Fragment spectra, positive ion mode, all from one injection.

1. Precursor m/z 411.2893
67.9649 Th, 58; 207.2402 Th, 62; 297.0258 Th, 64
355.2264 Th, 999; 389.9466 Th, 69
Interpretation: Ion formula C27H39O3+; adduct and structure open. Estimated probability 0.92. Retention time: 4.9 min. CE 30.
Peak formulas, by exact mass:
- 355.2264 C23H31O3+ (C4H8 lost)

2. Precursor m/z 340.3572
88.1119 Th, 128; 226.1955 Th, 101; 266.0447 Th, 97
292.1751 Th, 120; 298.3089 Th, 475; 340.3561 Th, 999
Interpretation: Ion formula C22H46NO+; adduct and structure open. Estimated probability 0.99. Retention time: 4.6 min. CE 30.
Peak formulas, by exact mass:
- 88.1119 C5H14N+
- 298.3089 C19H40NO+ (C3H6 lost)
- 340.3561 C22H46NO+ precursor

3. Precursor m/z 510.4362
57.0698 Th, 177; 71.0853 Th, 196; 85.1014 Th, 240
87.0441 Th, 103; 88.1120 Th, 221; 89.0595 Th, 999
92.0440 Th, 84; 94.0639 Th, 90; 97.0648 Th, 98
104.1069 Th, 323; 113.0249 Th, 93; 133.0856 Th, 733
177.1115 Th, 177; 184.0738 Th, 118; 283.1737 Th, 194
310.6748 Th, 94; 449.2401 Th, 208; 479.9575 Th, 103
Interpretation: Ion formula C27H60NO7+; adduct and structure open. Class: Organooxygen compounds. Estimated probability 0.96. Retention time: 4.5 min. CE 30.
Peak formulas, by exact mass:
- 57.0698 C4H9+
- 71.0853 C5H11+
- 85.1014 C6H13+
- 87.0441 C4H7O2+
- 97.0648 C6H9O+
- 283.1737 C12H27O7+

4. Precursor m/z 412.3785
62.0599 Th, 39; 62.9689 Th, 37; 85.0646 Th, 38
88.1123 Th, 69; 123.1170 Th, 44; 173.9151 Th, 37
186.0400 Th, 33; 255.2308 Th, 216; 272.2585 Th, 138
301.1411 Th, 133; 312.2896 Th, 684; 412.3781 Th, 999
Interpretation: C25H50NO3+; most likely C25H49NO3 as [M+H]+. No structure assigned. Estimated probability 0.83. Retention time: 5.3 min. CE 30.
Peak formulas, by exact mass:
- 62.0599 C2H8NO+
- 85.0646 C5H9O+
- 88.1123 C5H14N+
- 123.1170 C9H15+
- 255.2308 C16H31O2+ (C9H19NO lost)
- 272.2585 C16H34NO2+ (C9H16O lost)
- 312.2896 C19H38NO2+ (C6H12O lost)
- 412.3781 C25H50NO3+ precursor
Chance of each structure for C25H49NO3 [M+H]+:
- CCCCCCCCCCCCCC(=O)OCCN1C(C)(C)CC(O)CC1(C)C (in silico) 0.19
- something else 0.81

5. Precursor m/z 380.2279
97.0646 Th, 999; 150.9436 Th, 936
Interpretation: Ion formula C17H34NO8+; adduct and structure open. This ion alone may not settle the call. Estimated probability 0.91. Retention time: 4.9 min. CE 30.
Peak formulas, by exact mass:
- 97.0646 C6H9O+

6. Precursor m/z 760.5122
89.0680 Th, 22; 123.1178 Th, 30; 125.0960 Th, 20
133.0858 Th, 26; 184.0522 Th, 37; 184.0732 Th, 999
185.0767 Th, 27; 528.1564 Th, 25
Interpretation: [M+H]+ of PS 34:2, C40H74NO10P. Estimated probability 0.98. Retention time: 4.7 min. CE 30.
Peak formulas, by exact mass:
- 184.0732 C5H15NO4P+

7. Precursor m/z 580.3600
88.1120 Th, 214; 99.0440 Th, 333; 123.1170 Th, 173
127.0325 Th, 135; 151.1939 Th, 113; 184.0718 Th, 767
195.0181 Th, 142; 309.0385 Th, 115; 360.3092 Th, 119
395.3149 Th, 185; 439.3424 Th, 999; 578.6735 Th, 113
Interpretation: Ion formula C28H55NO9P+; adduct and structure open. Class: Glycerophospholipids. Estimated probability 0.96. Retention time: 4.2 min. CE 30.
Peak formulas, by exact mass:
- 88.1120 C5H14N+
- 99.0440 C5H7O2+
- 123.1170 C9H15+
- 184.0718 C9H12O4+•
- 360.3092 C20H42NO4+
- 395.3149 C24H43O4+ (C4H12NO5P lost)

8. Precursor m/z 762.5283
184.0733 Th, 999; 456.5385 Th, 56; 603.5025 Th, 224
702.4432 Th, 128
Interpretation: Ion formula C40H77NO10P+; adduct and structure open. Estimated probability 0.90. Retention time: 5.5 min. CE 30.
Peak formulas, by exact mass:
- 184.0733 C5H15NO4P+

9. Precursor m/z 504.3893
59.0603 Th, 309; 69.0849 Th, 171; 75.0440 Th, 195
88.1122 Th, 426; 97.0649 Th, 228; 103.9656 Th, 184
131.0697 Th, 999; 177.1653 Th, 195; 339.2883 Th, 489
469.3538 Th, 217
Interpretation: Ion formula C27H54NO7+; adduct and structure open. Estimated probability 0.99. Retention time: 4.2 min. CE 30.
Peak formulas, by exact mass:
- 75.0440 C3H7O2+
- 97.0649 C6H9O+
- 131.0697 C6H11O3+
- 339.2883 C21H39O3+ (C6H15NO4 lost)

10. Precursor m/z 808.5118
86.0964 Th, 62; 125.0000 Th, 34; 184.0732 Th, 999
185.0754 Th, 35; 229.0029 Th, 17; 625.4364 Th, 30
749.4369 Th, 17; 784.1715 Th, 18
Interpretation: [M+H]+ of PS 38:6, C44H74NO10P. Estimated probability 0.95. Retention time: 4.1 min. CE 30.
Peak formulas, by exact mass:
- 86.0964 C5H12N+
- 184.0732 C5H15NO4P+

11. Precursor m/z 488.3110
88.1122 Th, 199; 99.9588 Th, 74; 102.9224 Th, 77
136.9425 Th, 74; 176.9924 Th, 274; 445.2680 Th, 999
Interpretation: Ion formula C23H48NNaO6P+; adduct and structure open. Class: Glycerophospholipids. Estimated probability 0.94. Retention time: 4.5 min. CE 30.
Peak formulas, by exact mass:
- 88.1122 C5H14N+
- 176.9924 C3H7NaO5P+
- 445.2680 C21H43NaO6P+ (C2H5N lost)

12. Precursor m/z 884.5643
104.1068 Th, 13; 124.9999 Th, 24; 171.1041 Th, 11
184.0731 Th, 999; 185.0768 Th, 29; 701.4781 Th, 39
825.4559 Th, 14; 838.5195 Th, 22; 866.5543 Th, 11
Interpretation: No annotation. Retention time: 4.3 min. CE 30.

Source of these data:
Organism or sample type: Caenorhabditis elegans
Mass spectrometer: Thermo Orbitrap ID-X Tribrid
Sample metadata: method: positive mode lipidomics, C18; medium: NGM plates with OP50, 51 mM NaCl; time: day 1 adult; material: whole worms (day 1 adults); genotype: osm-8(dr170) ptr-23(dr180) double mutant; chromatography: Reversed phase; Thermo Accucore Vanquish C18+ UHPLC (100 x 2.1mm, 1.5um)
Study: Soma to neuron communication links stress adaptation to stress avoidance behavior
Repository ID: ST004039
